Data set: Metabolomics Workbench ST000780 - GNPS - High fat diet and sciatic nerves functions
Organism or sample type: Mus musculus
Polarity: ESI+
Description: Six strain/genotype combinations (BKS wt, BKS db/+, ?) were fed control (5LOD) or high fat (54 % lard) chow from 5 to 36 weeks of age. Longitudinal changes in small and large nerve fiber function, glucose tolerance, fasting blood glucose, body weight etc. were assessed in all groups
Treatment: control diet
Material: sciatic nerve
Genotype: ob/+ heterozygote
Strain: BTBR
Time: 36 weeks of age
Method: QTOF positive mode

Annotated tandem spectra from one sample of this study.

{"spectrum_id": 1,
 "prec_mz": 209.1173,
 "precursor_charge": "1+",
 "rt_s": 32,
 "ms2": {"57.038": 4, "65.041": 4, "79.054": [5, "C6H7+"], "91.055": [40, "C7H7+"], "105.072": 13, "107.086": [62, "C8H11+"], "135.081": [100, "C9H11O+ (C3H6O2 lost)"], "209.120": [36, "C12H17O3+ (precursor)"]}}
-> The ion is C12H17O3+. (p = 1.00)

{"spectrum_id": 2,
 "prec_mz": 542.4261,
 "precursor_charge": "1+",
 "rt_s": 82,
 "ms2": {"89.062": 4, "104.109": 5, "131.070": 1, "133.086": [9, "C6H13O3+"], "177.112": [3, "C8H17O4+"], "221.141": 1, "239.153": 1, "243.231": [2, "C15H31O2+"], "243.246": 1, "287.252": 1, "287.265": 1, "327.203": [2, "C14H31O8+"], "337.269": 2, "371.228": [25, "C16H35O9+"], "480.261": 1, "482.213": 1, "483.242": 4, "483.254": 6, "484.317": 2, "525.177": 9, "525.399": [15, "C27H57O9+ (NH3 lost)"], "542.425": [100, "C27H60NO9+ (precursor)"]}}
-> Ion C27H60NO9+, likely [M+NH4]+ of C27H56O9; structure open. (p = 0.95).
Structure candidates for C27H56O9 [M+NH4]+, most likely first: 0.46 CCCCCCCCCCCOCCOCCOCCOCCOCCOCCOCCOCCO | 0.54 not listed

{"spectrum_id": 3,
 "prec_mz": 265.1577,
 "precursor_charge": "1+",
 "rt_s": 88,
 "ms2": {"83.088": 3, "90.065": 2, "91.054": [4, "C7H7+"], "91.063": 2, "105.073": 7, "115.053": [8, "C9H7+"], "116.063": 8, "129.069": [6, "C10H9+"], "131.085": [26, "C10H11+"], "133.061": 6, "145.017": 4, "159.081": [63, "C11H11O+"], "196.963": 3, "205.074": 2, "237.165": [3, "C18H21+ (CO lost)"], "247.173": 2, "265.159": [100, "C19H21O+ (precursor)"]}}
-> Ion C19H21O+, likely [M+H]+ of C19H20O; structure open. (p = 0.98)
